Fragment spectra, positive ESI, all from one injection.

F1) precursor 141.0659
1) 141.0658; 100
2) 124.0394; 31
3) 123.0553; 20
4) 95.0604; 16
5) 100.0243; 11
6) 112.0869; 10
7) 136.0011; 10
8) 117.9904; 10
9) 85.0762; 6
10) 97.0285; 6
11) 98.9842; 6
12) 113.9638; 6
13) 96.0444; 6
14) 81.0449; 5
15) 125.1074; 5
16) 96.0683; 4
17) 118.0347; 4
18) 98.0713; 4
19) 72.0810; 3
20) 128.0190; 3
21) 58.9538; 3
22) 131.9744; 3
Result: Composition C6H9N2O2+; not identified further. RT = 0.3 min.
Peaks: 81.0449 C4H5N2+ (loss of C2H4O2); 85.0762 C4H9N2+ (loss of C2O2); 95.0604 C5H7N2+ (loss of CH2O2); 96.0444 C5H6NO+ (loss of CH3NO); 97.0285 C5H5O2+ (loss of CH4N2); 123.0553 C6H7N2O+ (loss of H2O); 124.0394 C6H6NO2+ (loss of NH3); 141.0658 precursor

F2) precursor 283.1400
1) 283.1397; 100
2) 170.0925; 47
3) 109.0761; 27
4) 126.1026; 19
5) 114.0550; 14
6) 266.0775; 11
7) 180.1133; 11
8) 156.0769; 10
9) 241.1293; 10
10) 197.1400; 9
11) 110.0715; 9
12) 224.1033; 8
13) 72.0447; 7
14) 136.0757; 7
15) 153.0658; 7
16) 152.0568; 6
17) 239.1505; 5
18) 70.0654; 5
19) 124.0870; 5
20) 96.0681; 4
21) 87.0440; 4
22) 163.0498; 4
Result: Ion C12H19N4O4+, likely [M+H]+ of C12H18N4O4; structure open. Likely class: Peptidomimetics. RT = 0.3 min.
Structure candidates for C12H18N4O4 [M+H]+, most likely first: 23% CC(=O)NCCC(=O)NC(Cc1cncn1C)C(=O)O (in silico); 77% not listed
Peaks: 70.0654 C4H8N+; 72.0447 C3H6NO+; 87.0440 C4H7O2+; 109.0761 C6H9N2+; 110.0715 C5H8N3+; 114.0550 C5H8NO2+; 124.0870 C6H10N3+; 126.1026 C6H12N3+; 136.0757 C8H10NO+; 153.0658 C7H9N2O2+; 156.0769 C6H10N3O2+; 163.0498 C8H7N2O2+; 170.0925 C7H12N3O2+; 180.1133 C9H14N3O+; 197.1400 C9H17N4O+ (loss of C3H2O3); 224.1033 C10H14N3O3+ (loss of C2H5NO); 239.1505 C11H19N4O2+ (loss of CO2); 241.1293 C10H17N4O3+ (loss of C2H2O); 283.1397 precursor

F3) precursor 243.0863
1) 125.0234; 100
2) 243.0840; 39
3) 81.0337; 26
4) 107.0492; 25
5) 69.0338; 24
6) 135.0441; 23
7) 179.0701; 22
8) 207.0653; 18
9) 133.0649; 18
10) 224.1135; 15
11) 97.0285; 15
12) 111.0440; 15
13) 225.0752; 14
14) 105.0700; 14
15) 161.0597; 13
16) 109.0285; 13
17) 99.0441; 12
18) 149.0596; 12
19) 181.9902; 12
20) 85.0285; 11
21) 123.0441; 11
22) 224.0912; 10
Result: Ion C11H15O6+, likely [M+H]+ of C11H14O6; structure open. RT = 0.3 min.
Peaks: 69.0338 C4H5O+; 81.0337 C5H5O+; 85.0285 C4H5O2+; 97.0285 C5H5O2+; 99.0441 C5H7O2+; 105.0700 C8H9+; 107.0492 C7H7O+; 109.0285 C6H5O2+; 111.0440 C6H7O2+; 123.0441 C7H7O2+; 125.0234 C6H5O3+; 133.0649 C9H9O+; 135.0441 C8H7O2+; 149.0596 C9H9O2+ (loss of C2H6O4); 161.0597 C10H9O2+ (loss of CH6O4); 179.0701 C10H11O3+ (loss of CH2O2 + H2O); 207.0653 C11H11O4+ (loss of 2 H2O); 225.0752 C11H13O5+ (loss of H2O); 243.0840 precursor

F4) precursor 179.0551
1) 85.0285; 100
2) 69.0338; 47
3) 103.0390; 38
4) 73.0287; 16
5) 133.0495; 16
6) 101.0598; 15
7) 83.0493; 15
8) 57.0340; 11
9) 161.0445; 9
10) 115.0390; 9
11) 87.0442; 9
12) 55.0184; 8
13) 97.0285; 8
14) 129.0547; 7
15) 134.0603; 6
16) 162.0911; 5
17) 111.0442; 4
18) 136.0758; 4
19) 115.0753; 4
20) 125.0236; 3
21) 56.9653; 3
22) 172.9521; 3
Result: Composition C6H11O6+; not identified further. RT = 0.4 min.
Peaks: 55.0184 C3H3O+; 57.0340 C3H5O+; 69.0338 C4H5O+; 73.0287 C3H5O2+; 83.0493 C5H7O+ (loss of CH4O5); 85.0285 C4H5O2+ (loss of C2H6O4); 87.0442 C4H7O2+ (loss of C2H4O4); 97.0285 C5H5O2+ (loss of CH6O4); 101.0598 C5H9O2+ (loss of CH2O4); 103.0390 C4H7O3+ (loss of C2H4O3); 115.0390 C5H7O3+ (loss of CH2O2 + H2O); 133.0495 C5H9O4+ (loss of CH2O2); 161.0445 C6H9O5+ (loss of H2O)

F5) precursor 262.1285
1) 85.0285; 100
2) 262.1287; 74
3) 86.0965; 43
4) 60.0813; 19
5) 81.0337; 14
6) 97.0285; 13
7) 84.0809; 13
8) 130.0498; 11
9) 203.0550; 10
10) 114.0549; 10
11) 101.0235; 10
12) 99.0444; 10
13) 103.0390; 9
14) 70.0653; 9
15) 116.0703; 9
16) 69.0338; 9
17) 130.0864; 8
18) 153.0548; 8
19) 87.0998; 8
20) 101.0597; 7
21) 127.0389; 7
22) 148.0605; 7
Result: [M+H]+ of CAR 4:1;O2, C11H19NO6 (rule-based lipid annotation). RT = 0.4 min.
Peaks: 60.0813 C3H10N+; 69.0338 C4H5O+; 70.0653 C4H8N+; 81.0337 C5H5O+; 84.0809 C5H10N+; 85.0285 C4H5O2+; 86.0965 C5H12N+; 97.0285 C5H5O2+; 99.0444 C5H7O2+; 101.0235 C4H5O3+; 101.0597 C5H9O2+; 103.0390 C4H7O3+; 114.0549 C5H8NO2+; 116.0703 C5H10NO2+; 127.0389 C6H7O3+; 130.0498 C5H8NO3+; 130.0864 C6H12NO2+; 148.0605 C5H10NO4+; 153.0548 C8H9O3+; 203.0550 C8H11O6+ (loss of C3H9N); 262.1287 precursor

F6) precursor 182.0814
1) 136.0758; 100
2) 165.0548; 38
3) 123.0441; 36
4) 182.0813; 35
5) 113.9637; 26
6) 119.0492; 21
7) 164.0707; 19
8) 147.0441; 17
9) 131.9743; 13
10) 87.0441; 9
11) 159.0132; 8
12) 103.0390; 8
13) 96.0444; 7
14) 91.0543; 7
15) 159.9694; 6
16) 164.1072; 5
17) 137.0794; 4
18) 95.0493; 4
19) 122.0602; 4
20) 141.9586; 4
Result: Composition C9H12NO3+; not identified further. RT = 0.4 min.
Peaks: 87.0441 C4H7O2+ (loss of C5H5NO); 91.0543 C7H7+ (loss of C2H5NO3); 95.0493 C6H7O+ (loss of C3H5NO2); 96.0444 C5H6NO+ (loss of C4H6O2); 103.0390 C4H7O3+ (loss of C5H5N); 119.0492 C8H7O+ (loss of CH5NO2); 123.0441 C7H7O2+ (loss of C2H5NO); 136.0758 C8H10NO+ (loss of CH2O2); 147.0441 C9H7O2+ (loss of H2O + NH3); 164.0707 C9H10NO2+ (loss of H2O); 165.0548 C9H9O3+ (loss of NH3); 182.0813 precursor

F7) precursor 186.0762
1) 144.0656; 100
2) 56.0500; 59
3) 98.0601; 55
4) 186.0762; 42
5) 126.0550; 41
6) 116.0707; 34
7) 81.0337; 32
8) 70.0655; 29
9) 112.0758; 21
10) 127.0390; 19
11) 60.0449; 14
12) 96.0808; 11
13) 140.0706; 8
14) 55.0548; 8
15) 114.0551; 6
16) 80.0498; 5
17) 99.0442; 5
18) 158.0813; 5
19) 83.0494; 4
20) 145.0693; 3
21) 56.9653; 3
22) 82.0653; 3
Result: Composition C8H12NO4+; not identified further. RT = 0.4 min.
Peaks: 55.0548 C4H7+; 56.0500 C3H6N+; 60.0449 C2H6NO+; 70.0655 C4H8N+; 80.0498 C5H6N+; 81.0337 C5H5O+; 83.0494 C5H7O+; 96.0808 C6H10N+ (loss of C2H2O4); 98.0601 C5H8NO+ (loss of C3H4O3); 99.0442 C5H7O2+ (loss of C3H5NO2); 112.0758 C6H10NO+ (loss of C2H2O3); 114.0551 C5H8NO2+ (loss of C3H4O2); 116.0707 C5H10NO2+ (loss of C3H2O2); 126.0550 C6H8NO2+ (loss of C2H4O2); 127.0390 C6H7O3+ (loss of C2H5NO); 140.0706 C7H10NO2+ (loss of CH2O2); 144.0656 C6H10NO3+ (loss of C2H2O); 158.0813 C7H12NO3+ (loss of CO); 186.0762 precursor

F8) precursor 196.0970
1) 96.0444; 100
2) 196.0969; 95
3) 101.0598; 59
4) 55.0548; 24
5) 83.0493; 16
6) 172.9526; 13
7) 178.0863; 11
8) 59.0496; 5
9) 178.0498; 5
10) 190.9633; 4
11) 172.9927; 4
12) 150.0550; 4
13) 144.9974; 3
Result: Composition C10H14NO3+; not identified further. RT = 0.4 min.
Structure candidates for C10H13NO3 [M+H]+, most likely first: 14% 5-(4-oxo-1-pyridinyl)pentanoic acid, O=C(O)CCCCn1ccc(=O)cc1; 3% O=C([O-])CCCC[n+]1cccc(O)c1 (in silico); 83% not listed
Peaks: 55.0548 C4H7+; 59.0496 C3H7O+; 83.0493 C5H7O+; 96.0444 C5H6NO+; 101.0598 C5H9O2+ (loss of C5H5NO); 178.0863 C10H12NO2+ (loss of H2O); 196.0969 precursor

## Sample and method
Source: Homo sapiens
Mass spectrometer: Q Exactive
Preparation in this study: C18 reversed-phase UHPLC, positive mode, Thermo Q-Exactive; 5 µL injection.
Time: 16:00
Method: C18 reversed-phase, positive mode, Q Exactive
Data set: SEED - - part 1 Jan 2018
